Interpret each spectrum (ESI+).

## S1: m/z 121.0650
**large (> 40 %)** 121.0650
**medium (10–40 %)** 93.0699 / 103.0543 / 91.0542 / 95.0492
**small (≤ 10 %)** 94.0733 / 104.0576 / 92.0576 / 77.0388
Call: The ion is C8H9O+. Retention 0.4 min.
Peak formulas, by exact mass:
- 77.0388: C6H5+
- 91.0542: C7H7+
- 93.0699: C7H9+
- 95.0492: C6H7O+
- 103.0543: C8H7+
- 121.0650: C8H9O+ precursor

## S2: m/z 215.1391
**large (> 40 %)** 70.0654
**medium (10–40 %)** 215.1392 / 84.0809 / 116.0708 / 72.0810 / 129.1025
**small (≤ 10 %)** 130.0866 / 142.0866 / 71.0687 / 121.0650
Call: The ion is C10H19N2O3+. Retention 0.4 min.
Peak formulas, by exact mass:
- 70.0654: C4H8N+
- 72.0810: C4H10N+
- 84.0809: C5H10N+
- 116.0708: C5H10NO2+
- 121.0650: C8H9O+
- 129.1025: C6H13N2O+
- 130.0866: C6H12NO2+
- 142.0866: C7H12NO2+
- 215.1392: C10H19N2O3+ precursor

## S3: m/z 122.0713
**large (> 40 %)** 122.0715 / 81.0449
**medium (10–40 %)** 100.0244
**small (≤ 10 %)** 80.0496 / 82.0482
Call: The ion is C6H8N3+. Retention 0.2 min.
Peak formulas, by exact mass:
- 80.0496: C5H6N+
- 81.0449: C4H5N2+
- 122.0715: C6H8N3+ precursor

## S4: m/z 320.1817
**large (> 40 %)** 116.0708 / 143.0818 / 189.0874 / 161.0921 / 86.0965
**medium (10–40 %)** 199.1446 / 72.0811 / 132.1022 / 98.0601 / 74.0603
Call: Likely formula C13H25N3O6 ([M+H]+, ion C13H26N3O6+). Retention 0.7 min.
Ranked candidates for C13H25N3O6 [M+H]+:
- Ser-Thr-Ile, CCC(C)C(NC(=O)C(NC(=O)C(N)CO)C(C)O)C(=O)O (0.10)
- Ser-Thr-Leu, CC(C)CC(NC(=O)C(NC(=O)C(N)CO)C(C)O)C(=O)O (0.10)
- other (0.80)
Peak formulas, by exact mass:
- 72.0811: C4H10N+
- 74.0603: C3H8NO+
- 86.0965: C5H12N+
- 98.0601: C5H8NO+
- 116.0708: C5H10NO2+
- 132.1022: C6H14NO2+
- 143.0818: C6H11N2O2+
- 161.0921: C6H13N2O3+
- 189.0874: C7H13N2O4+
- 199.1446: C10H19N2O2+

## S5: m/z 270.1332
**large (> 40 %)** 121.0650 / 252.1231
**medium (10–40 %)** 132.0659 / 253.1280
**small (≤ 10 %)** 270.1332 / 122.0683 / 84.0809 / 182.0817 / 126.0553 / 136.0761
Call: Likely formula C13H19NO5 ([M+H]+, ion C13H20NO5+). Retention 0.4 min.
Peak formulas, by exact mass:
- 84.0809: C5H10N+
- 121.0650: C8H9O+
- 126.0553: C6H8NO2+
- 132.0659: C5H10NO3+
- 136.0761: C8H10NO+
- 182.0817: C9H12NO3+
- 252.1231: C13H18NO4+
- 270.1332: C13H20NO5+ precursor

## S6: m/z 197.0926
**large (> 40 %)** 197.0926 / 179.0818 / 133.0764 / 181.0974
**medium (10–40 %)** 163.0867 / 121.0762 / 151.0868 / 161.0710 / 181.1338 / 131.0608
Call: The ion is C9H13N2O3+. Retention 0.5 min.
Peak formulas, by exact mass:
- 121.0762: C7H9N2+
- 131.0608: C8H7N2+
- 133.0764: C8H9N2+
- 151.0868: C8H11N2O+
- 161.0710: C9H9N2O+
- 179.0818: C9H11N2O2+
- 197.0926: C9H13N2O3+ precursor

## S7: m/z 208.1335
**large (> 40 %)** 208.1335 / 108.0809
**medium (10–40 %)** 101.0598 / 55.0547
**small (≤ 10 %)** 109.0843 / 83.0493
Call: The ion is C12H18NO2+. Retention 0.6 min.
Peak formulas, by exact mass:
- 55.0547: C4H7+
- 83.0493: C5H7O+
- 101.0598: C5H9O2+
- 108.0809: C7H10N+
- 208.1335: C12H18NO2+ precursor

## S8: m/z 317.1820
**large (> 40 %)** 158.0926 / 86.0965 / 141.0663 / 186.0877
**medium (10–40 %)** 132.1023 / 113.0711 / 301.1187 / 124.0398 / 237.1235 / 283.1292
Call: Likely formula C13H24N4O5 ([M+H]+, ion C13H25N4O5+). Retention 0.7 min.
Ranked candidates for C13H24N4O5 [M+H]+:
- Asn-Ala-Ile, CCC(C)C(NC(=O)C(C)NC(=O)C(N)CC(N)=O)C(=O)O (0.11)
- Asn-Ala-Leu, CC(C)CC(NC(=O)C(C)NC(=O)C(N)CC(N)=O)C(=O)O (0.11)
- other (0.78)
Peak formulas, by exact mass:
- 86.0965: C5H12N+
- 113.0711: C5H9N2O+
- 124.0398: C6H6NO2+
- 132.1023: C6H14NO2+
- 141.0663: C6H9N2O2+
- 158.0926: C6H12N3O2+
- 186.0877: C7H12N3O3+
- 237.1235: C12H17N2O3+

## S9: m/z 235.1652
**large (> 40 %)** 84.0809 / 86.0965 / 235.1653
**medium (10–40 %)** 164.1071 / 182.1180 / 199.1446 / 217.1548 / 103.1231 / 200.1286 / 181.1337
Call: The ion is C10H23N2O4+. Retention 0.2 min.
Peak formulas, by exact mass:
- 84.0809: C5H10N+
- 86.0965: C5H12N+
- 103.1231: C5H15N2+
- 164.1071: C10H14NO+
- 181.1337: C10H17N2O+
- 182.1180: C10H16NO2+
- 199.1446: C10H19N2O2+
- 200.1286: C10H18NO3+
- 217.1548: C10H21N2O3+
- 235.1653: C10H23N2O4+ precursor

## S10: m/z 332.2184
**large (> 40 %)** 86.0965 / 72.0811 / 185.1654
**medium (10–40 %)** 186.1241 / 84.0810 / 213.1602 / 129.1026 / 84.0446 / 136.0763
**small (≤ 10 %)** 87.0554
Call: Likely formula C15H29N3O5 ([M+H]+, ion C15H30N3O5+). Retention 0.7 min.
Ranked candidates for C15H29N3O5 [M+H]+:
- Leu-Val-Thr, CC(C)CC(N)C(=O)NC(C(=O)NC(C(=O)O)C(C)O)C(C)C (0.08)
- Ile-Val-Thr, CCC(C)C(N)C(=O)NC(C(=O)NC(C(=O)O)C(C)O)C(C)C (0.03)
- other (0.89)
Peak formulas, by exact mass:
- 72.0811: C4H10N+
- 84.0446: C4H6NO+
- 84.0810: C5H10N+
- 86.0965: C5H12N+
- 87.0554: C3H7N2O+
- 129.1026: C6H13N2O+
- 136.0763: C8H10NO+
- 185.1654: C10H21N2O+
- 186.1241: C8H16N3O2+
- 213.1602: C11H21N2O2+

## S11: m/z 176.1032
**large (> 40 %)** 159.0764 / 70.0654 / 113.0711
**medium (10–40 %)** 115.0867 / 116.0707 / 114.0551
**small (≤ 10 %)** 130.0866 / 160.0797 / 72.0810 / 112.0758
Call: Neutral formula C6H13N3O3 ([M+H]+); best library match Citrulline, SMILES C(CCC(N)C(=O)O)NC(=N)O. Retention 0.3 min.
Peak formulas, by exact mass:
- 70.0654: C4H8N+
- 113.0711: C5H9N2O+
- 114.0551: C5H8NO2+
- 115.0867: C5H11N2O+
- 116.0707: C5H10NO2+ (*CCCC(N)C(=O)O)
- 159.0764: C6H11N2O3+

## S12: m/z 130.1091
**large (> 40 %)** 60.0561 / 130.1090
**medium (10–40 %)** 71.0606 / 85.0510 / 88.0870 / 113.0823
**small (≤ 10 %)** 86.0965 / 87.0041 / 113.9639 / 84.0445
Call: Likely formula C4H11N5 ([M+H]+, ion C4H12N5+). Retention 0.7 min.
Peak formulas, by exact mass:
- 71.0606: C3H7N2+
- 88.0870: C3H10N3+
- 113.0823: C4H9N4+
- 130.1090: C4H12N5+ precursor

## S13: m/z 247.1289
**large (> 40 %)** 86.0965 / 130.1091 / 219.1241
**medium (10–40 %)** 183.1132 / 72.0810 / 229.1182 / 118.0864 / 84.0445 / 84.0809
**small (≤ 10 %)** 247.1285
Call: Likely formula C10H18N2O5 ([M+H]+, ion C10H19N2O5+). Retention 0.4 min.
Ranked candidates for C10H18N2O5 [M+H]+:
- H-glu-val-oh, CC(C)C(NC(=O)C(N)CCC(=O)O)C(=O)O (0.10)
- other (0.90)
Peak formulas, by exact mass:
- 72.0810: C4H10N+
- 84.0445: C4H6NO+
- 84.0809: C5H10N+
- 86.0965: C5H12N+
- 118.0864: C5H12NO2+
- 183.1132: C9H15N2O2+
- 229.1182: C10H17N2O4+
- 247.1285: C10H19N2O5+ precursor

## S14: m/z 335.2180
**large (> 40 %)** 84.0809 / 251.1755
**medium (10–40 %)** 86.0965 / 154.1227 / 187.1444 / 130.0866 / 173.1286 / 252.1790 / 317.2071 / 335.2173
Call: Likely formula C15H30N2O6 ([M+H]+, ion C15H31N2O6+). Retention 0.4 min.
Ranked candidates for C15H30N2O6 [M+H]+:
- CCCC(=O)NCCCCCNCC(=O)C(O)C(O)C(O)CO (in silico) (0.11)
- other (0.89)
Peak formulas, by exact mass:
- 84.0809: C5H10N+
- 86.0965: C5H12N+
- 130.0866: C6H12NO2+
- 154.1227: C9H16NO+
- 173.1286: C8H17N2O2+
- 187.1444: C9H19N2O2+
- 251.1755: C14H23N2O2+
- 317.2071: C15H29N2O5+
- 335.2173: C15H31N2O6+ precursor

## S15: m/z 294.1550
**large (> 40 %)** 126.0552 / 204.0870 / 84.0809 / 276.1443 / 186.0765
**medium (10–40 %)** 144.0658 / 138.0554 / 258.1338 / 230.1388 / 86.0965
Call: Likely formula C12H23NO7 ([M+H]+, ion C12H24NO7+). Retention 0.4 min.
Ranked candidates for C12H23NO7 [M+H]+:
- CC(C)CC(NC(C=O)C(O)C(O)C(O)CO)C(=O)O (0.11)
- other (0.89)
Peak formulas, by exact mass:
- 84.0809: C5H10N+
- 86.0965: C5H12N+
- 126.0552: C6H8NO2+
- 138.0554: C7H8NO2+
- 144.0658: C6H10NO3+
- 204.0870: C8H14NO5+
- 230.1388: C11H20NO4+
- 258.1338: C12H20NO5+
- 276.1443: C12H22NO6+

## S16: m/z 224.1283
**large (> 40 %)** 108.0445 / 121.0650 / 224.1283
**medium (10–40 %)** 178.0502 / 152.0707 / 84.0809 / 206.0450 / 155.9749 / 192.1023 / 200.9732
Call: The ion is C12H18NO3+. Retention 0.7 min.
Peak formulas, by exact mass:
- 84.0809: C5H10N+
- 108.0445: C6H6NO+
- 121.0650: C8H9O+
- 152.0707: C8H10NO2+
- 192.1023: C11H14NO2+
- 224.1283: C12H18NO3+ precursor

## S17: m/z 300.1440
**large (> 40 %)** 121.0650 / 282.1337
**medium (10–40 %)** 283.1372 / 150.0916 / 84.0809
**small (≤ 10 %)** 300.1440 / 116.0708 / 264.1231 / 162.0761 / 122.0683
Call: Likely formula C14H21NO6 ([M+H]+, ion C14H22NO6+). Retention 0.4 min.
Ranked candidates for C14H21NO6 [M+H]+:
- OCC1OC(O)(CNCCc2ccc(O)cc2)C(O)C1O (in silico) (0.07)
- O=C(CNCCc1ccc(O)cc1)C(O)C(O)C(O)CO (in silico) (0.07)
- other (0.86)
Peak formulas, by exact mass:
- 84.0809: C5H10N+
- 116.0708: C5H10NO2+
- 121.0650: C8H9O+
- 150.0916: C9H12NO+
- 162.0761: C6H12NO4+
- 264.1231: C14H18NO4+
- 282.1337: C14H20NO5+
- 300.1440: C14H22NO6+ precursor

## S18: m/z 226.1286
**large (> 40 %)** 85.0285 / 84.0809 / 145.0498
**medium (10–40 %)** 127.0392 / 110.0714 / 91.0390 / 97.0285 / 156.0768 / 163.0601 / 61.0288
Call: The ion is C8H20NO6+. Retention 0.4 min.
Peak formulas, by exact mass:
- 61.0288: C2H5O2+
- 85.0285: C4H5O2+
- 91.0390: C3H7O3+
- 97.0285: C5H5O2+
- 127.0392: C6H7O3+
- 145.0498: C6H9O4+
- 163.0601: C6H11O5+

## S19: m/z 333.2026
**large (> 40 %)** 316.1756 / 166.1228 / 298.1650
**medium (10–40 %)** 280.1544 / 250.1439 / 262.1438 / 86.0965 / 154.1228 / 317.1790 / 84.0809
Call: The ion is C15H29N2O6+. Retention 0.6 min.
Peak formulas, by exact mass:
- 84.0809: C5H10N+
- 86.0965: C5H12N+
- 154.1228: C9H16NO+
- 166.1228: C10H16NO+
- 250.1439: C14H20NO3+
- 262.1438: C15H20NO3+
- 280.1544: C15H22NO4+
- 298.1650: C15H24NO5+
- 316.1756: C15H26NO6+

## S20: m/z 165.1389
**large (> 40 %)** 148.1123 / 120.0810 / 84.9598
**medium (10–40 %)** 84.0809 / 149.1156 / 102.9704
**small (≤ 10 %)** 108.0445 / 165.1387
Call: The ion is C10H17N2+. Retention 0.7 min.
Ranked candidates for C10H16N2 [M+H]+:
- 2-(1-methylpyrrol-2-yl)piperidine, Cn1cccc1C1CCCCN1 (0.14)
- other (0.86)
Peak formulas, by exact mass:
- 84.0809: C5H10N+
- 120.0810: C8H10N+
- 148.1123: C10H14N+
- 165.1387: C10H17N2+ precursor

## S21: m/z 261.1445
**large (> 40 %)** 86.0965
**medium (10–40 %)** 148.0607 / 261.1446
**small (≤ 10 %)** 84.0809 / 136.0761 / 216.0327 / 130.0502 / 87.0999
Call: Leu-Glu, C11H20N2O5, [M+H]+, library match (level 2). SMILES CC(C)CC(N)C(=O)NC(CCC(=O)O)C(=O)O Isomers are not excluded. Retention 0.4 min.
Peak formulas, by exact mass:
- 84.0809: C5H10N+
- 86.0965: C5H12N+
- 130.0502: C5H8NO3+
- 136.0761: C8H10NO+
- 148.0607: C5H10NO4+
- 261.1446: C11H21N2O5+ precursor

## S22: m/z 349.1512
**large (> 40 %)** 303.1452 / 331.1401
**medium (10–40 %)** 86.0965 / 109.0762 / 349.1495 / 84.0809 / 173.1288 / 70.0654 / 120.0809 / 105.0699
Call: Best ion formula, uncertain: C16H21N4O5+. This ion alone may not settle the call. Retention 0.5 min.
Peak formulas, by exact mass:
- 70.0654: C4H8N+
- 84.0809: C5H10N+
- 86.0965: C5H12N+
- 105.0699: C8H9+
- 109.0762: C6H9N2+
- 120.0809: C8H10N+
- 173.1288: C8H17N2O2+
- 303.1452: C15H19N4O3+
- 331.1401: C16H19N4O4+
- 349.1495: C16H21N4O5+ precursor

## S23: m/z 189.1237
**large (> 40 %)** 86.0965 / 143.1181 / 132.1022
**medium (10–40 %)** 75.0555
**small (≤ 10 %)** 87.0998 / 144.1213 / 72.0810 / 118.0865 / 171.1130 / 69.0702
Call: Likely formula C8H16N2O3 ([M+H]+, ion C8H17N2O3+). Likely class: Carboxylic acids and derivatives. Retention 0.5 min.
Ranked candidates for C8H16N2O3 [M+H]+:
- Gly-Ile, CCC(C)C(NC(=O)CN)C(=O)O (0.15)
- Gly-Leu, CC(C)CC(NC(=O)CN)C(=O)O (0.12)
- other (0.73)
Peak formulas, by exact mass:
- 69.0702: C5H9+
- 72.0810: C4H10N+
- 75.0555: C2H7N2O+
- 86.0965: C5H12N+
- 118.0865: C5H12NO2+
- 132.1022: C6H14NO2+
- 143.1181: C7H15N2O+
- 171.1130: C8H15N2O2+

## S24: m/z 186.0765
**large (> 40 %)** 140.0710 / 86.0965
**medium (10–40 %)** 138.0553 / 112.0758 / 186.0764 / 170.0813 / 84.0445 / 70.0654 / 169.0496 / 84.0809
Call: The ion is C8H12NO4+. Retention 0.4 min.
Peak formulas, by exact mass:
- 70.0654: C4H8N+
- 84.0445: C4H6NO+
- 84.0809: C5H10N+
- 86.0965: C5H12N+
- 112.0758: C6H10NO+
- 138.0553: C7H8NO2+
- 140.0710: C7H10NO2+
- 169.0496: C8H9O4+
- 186.0764: C8H12NO4+ precursor

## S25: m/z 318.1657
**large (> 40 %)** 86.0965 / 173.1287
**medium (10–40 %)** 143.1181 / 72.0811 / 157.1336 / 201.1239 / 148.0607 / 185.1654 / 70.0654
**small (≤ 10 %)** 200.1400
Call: Likely formula C13H23N3O6 ([M+H]+, ion C13H24N3O6+). Retention 0.5 min.
Peak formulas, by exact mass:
- 70.0654: C4H8N+
- 72.0811: C4H10N+
- 86.0965: C5H12N+
- 143.1181: C7H15N2O+
- 148.0607: C5H10NO4+
- 157.1336: C8H17N2O+
- 173.1287: C8H17N2O2+
- 185.1654: C10H21N2O+
- 200.1400: C9H18N3O2+
- 201.1239: C9H17N2O3+

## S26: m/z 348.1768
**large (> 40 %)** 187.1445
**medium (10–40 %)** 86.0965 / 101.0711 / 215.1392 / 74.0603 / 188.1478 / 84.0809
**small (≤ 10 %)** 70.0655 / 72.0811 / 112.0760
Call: Likely formula C14H25N3O7 ([M+H]+, ion C14H26N3O7+). Retention 0.4 min.
Peak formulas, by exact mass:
- 70.0655: C4H8N+
- 72.0811: C4H10N+
- 74.0603: C3H8NO+
- 84.0809: C5H10N+
- 86.0965: C5H12N+
- 101.0711: C4H9N2O+
- 112.0760: C6H10NO+
- 187.1445: C9H19N2O2+
- 215.1392: C10H19N2O3+

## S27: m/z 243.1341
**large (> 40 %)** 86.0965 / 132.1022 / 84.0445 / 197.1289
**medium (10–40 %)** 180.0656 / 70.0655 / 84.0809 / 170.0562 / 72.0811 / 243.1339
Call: The ion is C11H19N2O4+. Retention 0.7 min.
Peak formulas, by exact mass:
- 70.0655: C4H8N+
- 72.0811: C4H10N+
- 84.0445: C4H6NO+
- 84.0809: C5H10N+
- 86.0965: C5H12N+
- 132.1022: C6H14NO2+
- 180.0656: C9H10NO3+
- 197.1289: C10H17N2O2+
- 243.1339: C11H19N2O4+ precursor

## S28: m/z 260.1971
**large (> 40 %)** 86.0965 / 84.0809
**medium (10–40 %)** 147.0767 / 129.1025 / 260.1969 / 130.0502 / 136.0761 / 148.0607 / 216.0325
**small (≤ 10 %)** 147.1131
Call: Likely formula C12H25N3O3 ([M+H]+, ion C12H26N3O3+). Likely class: Carboxylic acids and derivatives. Retention 0.3 min.
Ranked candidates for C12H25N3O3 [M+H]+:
- isoleucyl-lysine, CCC(C)C(N)C(=O)NC(CCCCN)C(=O)O (0.17)
- leucyllysine, CC(C)CC(N)C(=O)NC(CCCCN)C(=O)O (0.10)
- H-Lys-Leu-OH, CC(C)CC(NC(=O)C(N)CCCCN)C(=O)O (0.04)
- Lysyl-Isoleucine, CCC(C)C(NC(=O)C(N)CCCCN)C(=O)O (0.04)
- other (0.65)
Peak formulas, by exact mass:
- 84.0809: C5H10N+
- 86.0965: C5H12N+
- 129.1025: C6H13N2O+
- 130.0502: C5H8NO3+
- 136.0761: C8H10NO+
- 147.0767: C5H11N2O3+
- 147.1131: C6H15N2O2+
- 260.1969: C12H26N3O3+ precursor

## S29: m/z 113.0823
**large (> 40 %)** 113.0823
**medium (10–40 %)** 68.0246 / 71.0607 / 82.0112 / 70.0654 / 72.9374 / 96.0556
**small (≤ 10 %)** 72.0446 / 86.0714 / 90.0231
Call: Likely formula C4H8N4 ([M+H]+, ion C4H9N4+). Retention 0.3 min.
Peak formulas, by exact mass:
- 71.0607: C3H7N2+
- 86.0714: C3H8N3+
- 96.0556: C4H6N3+
- 113.0823: C4H9N4+ precursor

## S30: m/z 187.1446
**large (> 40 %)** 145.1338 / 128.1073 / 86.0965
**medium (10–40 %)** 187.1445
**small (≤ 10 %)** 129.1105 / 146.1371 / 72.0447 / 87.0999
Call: Level 2: N-(5-acetamidopentyl)acetamide | C9H18N2O2 | [M+H]+ | CC(=O)NCCCCCNC(C)=O. Retention 0.7 min.
Peak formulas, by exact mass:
- 72.0447: C3H6NO+
- 86.0965: C5H12N+
- 128.1073: C7H14NO+ (*CCCCCNC(C)=O)
- 145.1338: C7H17N2O+
- 187.1445: C9H19N2O2+ precursor

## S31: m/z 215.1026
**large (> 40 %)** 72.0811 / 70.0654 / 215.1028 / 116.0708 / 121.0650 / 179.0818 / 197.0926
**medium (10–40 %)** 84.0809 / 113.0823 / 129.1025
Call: Likely formula C9H14N2O4 ([M+H]+, ion C9H15N2O4+). Retention 0.3 min.
Peak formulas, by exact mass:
- 70.0654: C4H8N+
- 72.0811: C4H10N+
- 84.0809: C5H10N+
- 116.0708: C5H10NO2+
- 121.0650: C8H9O+
- 129.1025: C6H13N2O+
- 179.0818: C9H11N2O2+
- 197.0926: C9H13N2O3+
- 215.1028: C9H15N2O4+ precursor

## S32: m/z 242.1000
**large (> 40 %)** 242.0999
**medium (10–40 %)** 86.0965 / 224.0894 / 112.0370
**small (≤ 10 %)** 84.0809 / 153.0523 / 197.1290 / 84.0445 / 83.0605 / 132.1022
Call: Likely formula C9H17NO5 ([M+Na]+, ion C9H17NNaO5+). Retention 0.6 min.
Ranked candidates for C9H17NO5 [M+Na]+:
- pantothenic acid, CC(C)(CO)C(O)C(=O)NCCC(=O)O (0.18)
- other (0.82)
Peak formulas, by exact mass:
- 84.0445: C4H6NO+
- 84.0809: C5H10N+
- 86.0965: C5H12N+
- 112.0370: C3H7NNaO2+
- 132.1022: C6H14NO2+
- 153.0523: C6H10NaO3+
- 224.0894: C9H15NNaO4+
- 242.0999: C9H17NNaO5+ precursor

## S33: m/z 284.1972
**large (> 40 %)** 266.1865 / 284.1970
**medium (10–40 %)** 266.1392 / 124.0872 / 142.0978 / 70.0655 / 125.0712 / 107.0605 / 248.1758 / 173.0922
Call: Likely formula C14H25N3O3 ([M+H]+, ion C14H26N3O3+). Retention 0.7 min.
Ranked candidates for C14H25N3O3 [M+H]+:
- O=C(CCCCCCCO)NC(CO)Cc1cnc[nH]1 (in silico) (0.06)
- CCC(O)CCCCC(=O)NC(CO)Cc1cnc[nH]1 (in silico) (0.05)
- other (0.89)
Peak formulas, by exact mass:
- 70.0655: C4H8N+
- 107.0605: C6H7N2+
- 124.0872: C6H10N3+
- 125.0712: C6H9N2O+
- 142.0978: C6H12N3O+
- 173.0922: C7H13N2O3+
- 248.1758: C14H22N3O+
- 266.1865: C14H24N3O2+
- 284.1970: C14H26N3O3+ precursor

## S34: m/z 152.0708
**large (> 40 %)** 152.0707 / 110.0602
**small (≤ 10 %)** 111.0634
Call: The ion is C8H10NO2+. Retention 0.7 min.
Peak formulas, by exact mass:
- 110.0602: C6H8NO+
- 152.0707: C8H10NO2+ precursor

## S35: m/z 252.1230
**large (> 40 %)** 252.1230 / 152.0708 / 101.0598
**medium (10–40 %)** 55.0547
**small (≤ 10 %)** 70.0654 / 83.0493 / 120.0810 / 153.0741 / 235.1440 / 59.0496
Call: The ion is C13H18NO4+. Retention 0.6 min.
Peak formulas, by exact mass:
- 55.0547: C4H7+
- 59.0496: C3H7O+
- 70.0654: C4H8N+
- 83.0493: C5H7O+
- 101.0598: C5H9O2+
- 120.0810: C8H10N+
- 152.0708: C8H10NO2+
- 252.1230: C13H18NO4+ precursor

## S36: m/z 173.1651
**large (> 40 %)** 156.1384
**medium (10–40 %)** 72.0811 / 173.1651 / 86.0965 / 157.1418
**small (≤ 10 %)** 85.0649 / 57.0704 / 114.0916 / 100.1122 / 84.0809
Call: Likely formula C9H20N2O ([M+H]+, ion C9H21N2O+). Retention 0.6 min.
Peak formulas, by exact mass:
- 57.0704: C4H9+
- 72.0811: C4H10N+
- 84.0809: C5H10N+
- 85.0649: C5H9O+
- 86.0965: C5H12N+
- 100.1122: C6H14N+
- 114.0916: C6H12NO+
- 156.1384: C9H18NO+
- 173.1651: C9H21N2O+ precursor

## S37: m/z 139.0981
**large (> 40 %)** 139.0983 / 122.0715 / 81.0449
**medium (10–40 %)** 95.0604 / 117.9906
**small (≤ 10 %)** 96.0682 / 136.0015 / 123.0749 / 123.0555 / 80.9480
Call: The ion is C6H11N4+. Retention 0.2 min.
Peak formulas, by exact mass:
- 81.0449: C4H5N2+
- 95.0604: C5H7N2+
- 122.0715: C6H8N3+
- 139.0983: C6H11N4+ precursor

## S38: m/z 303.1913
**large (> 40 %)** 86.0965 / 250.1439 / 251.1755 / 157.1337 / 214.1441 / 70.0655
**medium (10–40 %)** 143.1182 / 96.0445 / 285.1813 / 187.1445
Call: The ion is C14H27N2O5+. Retention 0.5 min.
Peak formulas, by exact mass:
- 70.0655: C4H8N+
- 86.0965: C5H12N+
- 96.0445: C5H6NO+
- 143.1182: C7H15N2O+
- 157.1337: C8H17N2O+
- 187.1445: C9H19N2O2+
- 214.1441: C11H20NO3+
- 250.1439: C14H20NO3+
- 285.1813: C14H25N2O4+
